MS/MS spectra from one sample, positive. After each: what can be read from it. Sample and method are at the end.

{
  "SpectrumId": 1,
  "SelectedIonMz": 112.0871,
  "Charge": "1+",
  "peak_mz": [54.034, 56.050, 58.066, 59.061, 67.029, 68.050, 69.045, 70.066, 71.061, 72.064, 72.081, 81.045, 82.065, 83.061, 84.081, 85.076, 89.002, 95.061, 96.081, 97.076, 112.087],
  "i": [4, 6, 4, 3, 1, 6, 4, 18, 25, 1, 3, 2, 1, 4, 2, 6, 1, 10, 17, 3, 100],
  "ion": ["C3H4N+ (loss of C2H6N2)", "C3H6N+ (loss of C2H4N2)", "C3H8N+ (loss of C2H2N2)", "C2H7N2+ (loss of C3H3N)", "C3H3N2+ (loss of C2H7N)", "C4H6N+ (loss of CH4N2)", "C3H5N2+ (loss of C2H5N)", "C4H8N+ (loss of CH2N2)", "C3H7N2+ (loss of C2H3N)", "", "C4H10N+ (loss of CN2)", "C4H5N2+ (loss of CH5N)", "", "C4H7N2+ (loss of CH3N)", "", "C4H9N2+ (loss of HCN)", "", "C5H7N2+ (loss of NH3)", "", "", "C5H10N3+ (precursor)"]
}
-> The ion is C5H10N3+. It comes off at 591 s.

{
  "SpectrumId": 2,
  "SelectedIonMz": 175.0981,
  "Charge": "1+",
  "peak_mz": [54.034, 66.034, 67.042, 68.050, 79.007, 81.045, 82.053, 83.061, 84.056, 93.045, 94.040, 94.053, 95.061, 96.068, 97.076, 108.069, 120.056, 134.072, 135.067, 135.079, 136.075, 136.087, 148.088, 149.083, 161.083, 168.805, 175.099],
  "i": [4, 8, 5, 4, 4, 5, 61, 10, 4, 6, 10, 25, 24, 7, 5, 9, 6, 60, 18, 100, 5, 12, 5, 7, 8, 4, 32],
  "ion": ["C3H4N+", "C4H4N+", "", "C4H6N+", "", "C4H5N2+ (loss of C5H6N2)", "", "C4H7N2+ (loss of C5H4N2)", "", "C5H5N2+ (loss of C4H6N2)", "C4H4N3+ (loss of C5H7N)", "C5H6N2+•", "C5H7N2+ (loss of C4H4N2)", "", "C5H9N2+ (loss of C4H2N2)", "", "C6H6N3+ (loss of C3H5N)", "C7H8N3+ (loss of C2H3N)", "C6H7N4+ (loss of C3H4)", "C7H9N3+•", "", "C7H10N3+ (loss of C2HN)", "C8H10N3+ (loss of HCN)", "C7H9N4+ (loss of C2H2)", "C8H9N4+ (loss of CH2)", "", "C9H11N4+ (precursor)"]
}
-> The ion is C9H11N4+. It comes off at 599 s.

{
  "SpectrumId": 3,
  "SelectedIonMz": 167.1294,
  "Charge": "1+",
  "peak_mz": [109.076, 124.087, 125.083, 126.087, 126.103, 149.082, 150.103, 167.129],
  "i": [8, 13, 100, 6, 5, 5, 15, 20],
  "ion": ["C6H9N2+ (loss of C2H6N2)", "C6H10N3+ (loss of C2H5N)", "C5H9N4+ (loss of C3H6)", "", "C6H12N3+ (loss of C2H3N)", "", "C8H12N3+ (loss of NH3)", "C8H15N4+ (precursor)"]
}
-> C8H15N4+; most likely C8H14N4 as [M+H]+. No structure assigned. It comes off at 596 s.

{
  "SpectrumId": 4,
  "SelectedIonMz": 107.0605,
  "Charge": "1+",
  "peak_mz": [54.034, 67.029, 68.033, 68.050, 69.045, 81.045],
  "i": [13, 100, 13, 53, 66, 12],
  "ion": ["C3H4N+ (loss of C3H3N)", "C3H3N2+ (loss of C3H4)", "", "C4H6N+ (loss of C2HN)", "C3H5N2+ (loss of C3H2)", "C4H5N2+ (loss of C2H2)"]
}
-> Tentative composition C6H7N2+. It comes off at 648 s.

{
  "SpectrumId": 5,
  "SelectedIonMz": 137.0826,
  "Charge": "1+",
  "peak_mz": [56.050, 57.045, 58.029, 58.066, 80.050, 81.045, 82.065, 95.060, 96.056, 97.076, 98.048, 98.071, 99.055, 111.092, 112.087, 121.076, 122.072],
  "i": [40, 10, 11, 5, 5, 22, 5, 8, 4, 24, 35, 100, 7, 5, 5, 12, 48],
  "ion": ["C3H6N+ (loss of C3H3N3)", "C2H5N2+ (loss of C4H4N2)", "", "", "C5H6N+ (loss of CH3N3)", "C4H5N2+ (loss of C2H4N2)", "C5H8N+ (loss of CHN3)", "C5H7N2+ (loss of CH2N2)", "C4H6N3+ (loss of C2H3N)", "C5H9N2+ (loss of CN2)", "", "C4H8N3+ (loss of C2HN)", "", "", "", "", ""]
}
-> The ion is C6H9N4+. It comes off at 588 s.

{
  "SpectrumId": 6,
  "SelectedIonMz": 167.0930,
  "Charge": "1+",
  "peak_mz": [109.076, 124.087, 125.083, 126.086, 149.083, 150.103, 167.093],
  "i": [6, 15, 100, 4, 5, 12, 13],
  "ion": ["C6H9N2+ (loss of CH2N2O)", "C6H10N3+ (loss of HNCO)", "C5H9N4+ (loss of C2H2O)", "", "C7H9N4+ (loss of H2O)", "", "C7H11N4O+ (precursor)"]
}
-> The ion is C7H11N4O+. It comes off at 583 s.

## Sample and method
Organism: Homo sapiens
MS platform: Q Exactive
Preparation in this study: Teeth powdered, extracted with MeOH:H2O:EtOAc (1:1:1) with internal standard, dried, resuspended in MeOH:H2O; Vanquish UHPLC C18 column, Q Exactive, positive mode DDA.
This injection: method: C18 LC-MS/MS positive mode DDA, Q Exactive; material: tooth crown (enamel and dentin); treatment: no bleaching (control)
Study: phase 3 300 human teeth samples
Keywords: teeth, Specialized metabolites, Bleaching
